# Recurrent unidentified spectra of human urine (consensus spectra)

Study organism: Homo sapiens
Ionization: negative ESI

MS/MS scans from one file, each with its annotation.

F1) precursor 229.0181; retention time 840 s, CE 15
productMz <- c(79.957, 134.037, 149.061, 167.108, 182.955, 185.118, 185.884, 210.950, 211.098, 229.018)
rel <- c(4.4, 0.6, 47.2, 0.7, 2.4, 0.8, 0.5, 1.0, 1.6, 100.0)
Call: Ion C9H9O5S-, likely [M-H]- of C9H10O5S; structure open. Likely class: Organic sulfuric acids and derivatives.
Candidates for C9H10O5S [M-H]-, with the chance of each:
  [2-hydroxy-5-(prop-2-en-1-yl)phenyl]oxidanesulfonic acid, C=CCc1ccc(O)c(OS(=O)(=O)O)c1 (0.14)
  4-allylpyrocatechol sulfate, C=CCc1ccc(OS(=O)(=O)O)c(O)c1 (0.07)
  not listed (0.79)
Annotated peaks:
  149.061 C9H9O2-
  229.018 C9H9O5S- precursor

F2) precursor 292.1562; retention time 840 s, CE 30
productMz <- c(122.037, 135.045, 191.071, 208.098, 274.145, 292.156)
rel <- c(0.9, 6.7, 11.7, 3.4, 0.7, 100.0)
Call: The ion is C16H22NO4-.
Annotated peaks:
  135.045 C8H7O2-
  191.071 C11H11O3-
  208.098 C11H14NO3-
  274.145 C16H20NO3-
  292.156 C16H22NO4- precursor

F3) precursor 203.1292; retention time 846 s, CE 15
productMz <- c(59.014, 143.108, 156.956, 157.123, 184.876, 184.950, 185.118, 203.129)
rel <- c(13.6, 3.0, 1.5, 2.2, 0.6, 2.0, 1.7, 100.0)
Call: The ion is C10H19O4-.
Annotated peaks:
  59.014 C2H3O2-
  143.108 C8H15O2-
  157.123 C9H17O2-
  185.118 C10H17O3-
  203.129 C10H19O4- precursor

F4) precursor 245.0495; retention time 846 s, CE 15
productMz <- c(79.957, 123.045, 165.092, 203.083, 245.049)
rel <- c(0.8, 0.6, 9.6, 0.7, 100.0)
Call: Ion C10H13O5S-, likely [M-H]- of C10H14O5S; structure open. Likely class: Organic sulfuric acids and derivatives.
Annotated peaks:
  123.045 C7H7O2-
  165.092 C10H13O2-
  245.049 C10H13O5S- precursor

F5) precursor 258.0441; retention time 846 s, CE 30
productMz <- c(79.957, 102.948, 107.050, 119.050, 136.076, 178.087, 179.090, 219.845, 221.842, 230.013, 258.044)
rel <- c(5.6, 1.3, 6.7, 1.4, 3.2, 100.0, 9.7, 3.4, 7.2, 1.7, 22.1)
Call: Ion C10H12NO5S-, likely [M-H]- of C10H13NO5S; structure open.
Candidates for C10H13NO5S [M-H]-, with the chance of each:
  [4-(2-acetamidoethyl)phenyl] hydrogen sulfate, CC(=O)NCCc1ccc(OS(=O)(=O)O)cc1 (0.14)
  not listed (0.86)
Annotated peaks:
  107.050 C7H7O-
  178.087 C10H12NO2-
  258.044 C10H12NO5S- precursor

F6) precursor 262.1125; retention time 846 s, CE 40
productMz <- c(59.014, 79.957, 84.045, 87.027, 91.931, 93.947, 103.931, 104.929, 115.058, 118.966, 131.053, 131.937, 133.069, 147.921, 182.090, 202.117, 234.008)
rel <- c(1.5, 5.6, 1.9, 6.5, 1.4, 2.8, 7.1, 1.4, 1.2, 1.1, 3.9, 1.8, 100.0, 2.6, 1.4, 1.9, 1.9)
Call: Ion C11H20NO4S-, likely [M-H]- of C11H21NO4S; structure open. Likely class: Carboxylic acids and derivatives.
Annotated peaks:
  87.027 C4H7S-
  133.069 C6H13OS-

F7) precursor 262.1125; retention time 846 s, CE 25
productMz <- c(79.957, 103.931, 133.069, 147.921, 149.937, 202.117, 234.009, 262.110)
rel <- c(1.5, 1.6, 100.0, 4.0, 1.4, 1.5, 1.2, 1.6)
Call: Ion C11H20NO4S-, likely [M-H]- of C11H21NO4S; structure open. Likely class: Carboxylic acids and derivatives.
Annotated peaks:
  133.069 C6H13OS-
  262.110 C11H20NO4S- precursor

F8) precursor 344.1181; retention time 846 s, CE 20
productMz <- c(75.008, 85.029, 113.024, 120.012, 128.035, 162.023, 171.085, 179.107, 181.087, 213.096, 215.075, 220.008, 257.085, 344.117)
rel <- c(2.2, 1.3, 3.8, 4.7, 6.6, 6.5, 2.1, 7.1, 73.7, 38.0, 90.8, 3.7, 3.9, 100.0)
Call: Ion C15H22NO6S-, likely [M-H]- of C15H23NO6S; structure open. Likely class: Carboxylic acids and derivatives.
Annotated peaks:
  113.024 C5H5O3-
  120.012 C3H6NO2S-
  128.035 C5H6NO3-
  162.023 C5H8NO3S-
  179.107 C11H15O2-
  181.087 C10H13O3-
  213.096 C11H17O2S-
  215.075 C10H15O3S-
  257.085 C12H17O4S-
  344.117 C15H22NO6S- precursor

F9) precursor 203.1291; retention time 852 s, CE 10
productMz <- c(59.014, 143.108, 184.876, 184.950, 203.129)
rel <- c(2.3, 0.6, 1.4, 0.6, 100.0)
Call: The ion is C10H19O4-.
Annotated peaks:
  59.014 C2H3O2-
  143.108 C8H15O2-
  203.129 C10H19O4- precursor

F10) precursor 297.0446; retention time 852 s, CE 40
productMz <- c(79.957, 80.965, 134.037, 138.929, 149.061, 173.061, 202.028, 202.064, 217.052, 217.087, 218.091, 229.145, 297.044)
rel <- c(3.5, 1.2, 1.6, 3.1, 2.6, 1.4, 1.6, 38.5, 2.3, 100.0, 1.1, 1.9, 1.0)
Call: Ion C13H13O6S-, likely [M-H]- of C13H14O6S; structure open.
Annotated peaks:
  202.064 C12H10O3-•
  217.087 C13H13O3-
  297.044 C13H13O6S- precursor

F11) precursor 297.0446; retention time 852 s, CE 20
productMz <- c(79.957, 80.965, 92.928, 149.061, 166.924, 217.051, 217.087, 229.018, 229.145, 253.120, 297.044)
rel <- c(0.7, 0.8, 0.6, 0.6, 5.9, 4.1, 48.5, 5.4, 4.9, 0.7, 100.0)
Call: Ion C13H13O6S-, likely [M-H]- of C13H14O6S; structure open.
Annotated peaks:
  217.051 C12H9O4-
  217.087 C13H13O3-
  229.018 C9H9O5S-
  297.044 C13H13O6S- precursor

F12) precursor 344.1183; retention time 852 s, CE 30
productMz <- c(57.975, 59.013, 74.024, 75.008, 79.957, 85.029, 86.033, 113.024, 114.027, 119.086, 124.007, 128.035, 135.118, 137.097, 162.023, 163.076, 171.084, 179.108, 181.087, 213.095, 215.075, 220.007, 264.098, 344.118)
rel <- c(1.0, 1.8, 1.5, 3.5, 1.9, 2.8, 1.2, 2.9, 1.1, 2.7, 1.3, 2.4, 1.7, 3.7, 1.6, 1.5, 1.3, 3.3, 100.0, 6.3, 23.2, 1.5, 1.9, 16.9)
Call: Ion C15H22NO6S-, likely [M-H]- of C15H23NO6S; structure open. Likely class: Carboxylic acids and derivatives.
Annotated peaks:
  181.087 C10H13O3-
  213.095 C11H17O2S-
  215.075 C10H15O3S-
  344.118 C15H22NO6S- precursor

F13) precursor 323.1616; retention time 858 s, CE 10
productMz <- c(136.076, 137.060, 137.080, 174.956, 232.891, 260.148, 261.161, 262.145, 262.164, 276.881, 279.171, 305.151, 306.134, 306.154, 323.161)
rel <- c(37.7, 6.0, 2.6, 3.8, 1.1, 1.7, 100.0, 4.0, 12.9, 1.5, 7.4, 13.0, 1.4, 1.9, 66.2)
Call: The ion is C16H23N2O5-.
Annotated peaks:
  136.076 C8H10NO-
  137.060 C8H9O2-
  261.161 C15H21N2O2-
  279.171 C15H23N2O3-
  305.151 C16H21N2O4-
  323.161 C16H23N2O5- precursor

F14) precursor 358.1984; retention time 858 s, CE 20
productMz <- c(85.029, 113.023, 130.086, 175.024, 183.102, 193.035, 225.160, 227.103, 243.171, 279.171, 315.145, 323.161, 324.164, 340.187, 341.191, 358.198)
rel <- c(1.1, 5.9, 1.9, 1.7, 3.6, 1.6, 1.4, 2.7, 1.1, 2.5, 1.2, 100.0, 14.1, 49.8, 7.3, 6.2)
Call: Ion C16H28N3O6-, likely [M-H]- of C16H29N3O6; structure open.
Annotated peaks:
  113.023 C5H5O3-
  323.161 C16H23N2O5-
  340.187 C16H26N3O5-
  358.198 C16H28N3O6- precursor

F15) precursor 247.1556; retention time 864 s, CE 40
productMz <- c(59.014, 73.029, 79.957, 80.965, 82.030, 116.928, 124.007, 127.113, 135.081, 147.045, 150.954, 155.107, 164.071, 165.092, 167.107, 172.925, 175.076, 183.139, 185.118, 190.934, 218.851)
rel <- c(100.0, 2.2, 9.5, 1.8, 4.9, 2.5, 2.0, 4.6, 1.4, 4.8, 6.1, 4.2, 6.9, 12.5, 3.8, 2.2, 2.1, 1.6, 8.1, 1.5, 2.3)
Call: The ion is C12H23O5-.
Annotated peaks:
  59.014 C2H3O2-
  127.113 C8H15O-
  155.107 C9H15O2-
  165.092 C10H13O2-
  185.118 C10H17O3-

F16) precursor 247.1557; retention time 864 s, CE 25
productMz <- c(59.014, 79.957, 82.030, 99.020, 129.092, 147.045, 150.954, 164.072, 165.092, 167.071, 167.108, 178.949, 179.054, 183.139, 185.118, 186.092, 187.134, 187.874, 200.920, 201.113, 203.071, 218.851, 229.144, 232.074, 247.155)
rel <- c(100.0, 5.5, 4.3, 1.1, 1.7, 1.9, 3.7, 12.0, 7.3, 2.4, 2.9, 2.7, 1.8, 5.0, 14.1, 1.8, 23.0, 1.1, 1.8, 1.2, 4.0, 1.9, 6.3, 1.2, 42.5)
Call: The ion is C12H23O5-.
Annotated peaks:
  59.014 C2H3O2-
  165.092 C10H13O2-
  183.139 C11H19O2-
  185.118 C10H17O3-
  187.134 C10H19O3-
  229.144 C12H21O4-
  247.155 C12H23O5- precursor

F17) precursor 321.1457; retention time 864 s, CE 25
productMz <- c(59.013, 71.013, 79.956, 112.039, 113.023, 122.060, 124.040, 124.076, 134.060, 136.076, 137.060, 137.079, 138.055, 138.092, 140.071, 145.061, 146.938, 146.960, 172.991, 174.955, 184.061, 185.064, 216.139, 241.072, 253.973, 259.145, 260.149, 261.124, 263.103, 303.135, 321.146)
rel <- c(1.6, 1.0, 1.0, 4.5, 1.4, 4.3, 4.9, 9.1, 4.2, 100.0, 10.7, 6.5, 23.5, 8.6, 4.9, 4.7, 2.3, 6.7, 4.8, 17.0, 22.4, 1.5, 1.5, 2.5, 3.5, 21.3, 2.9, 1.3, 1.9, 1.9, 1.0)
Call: The ion is C16H21N2O5-.
Annotated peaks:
  112.039 C5H6NO2-
  122.060 C7H8NO-
  124.040 C6H6NO2-
  124.076 C7H10NO-
  134.060 C8H8NO-
  136.076 C8H10NO-
  137.060 C8H9O2-
  138.055 C7H8NO2-
  138.092 C8H12NO-
  140.071 C7H10NO2-
  145.061 C5H9N2O3-
  184.061 C8H10NO4-
  259.145 C15H19N2O2-
  321.146 C16H21N2O5- precursor

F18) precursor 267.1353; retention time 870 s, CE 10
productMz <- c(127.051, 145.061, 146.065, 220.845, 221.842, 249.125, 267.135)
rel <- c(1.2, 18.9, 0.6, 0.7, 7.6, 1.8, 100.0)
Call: Ion C13H19N2O4-, likely [M-H]- of C13H20N2O4; structure open. Likely class: Carboxylic acids and derivatives.
Annotated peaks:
  127.051 C5H7N2O2-
  145.061 C5H9N2O3-
  249.125 C13H17N2O3-
  267.135 C13H19N2O4- precursor
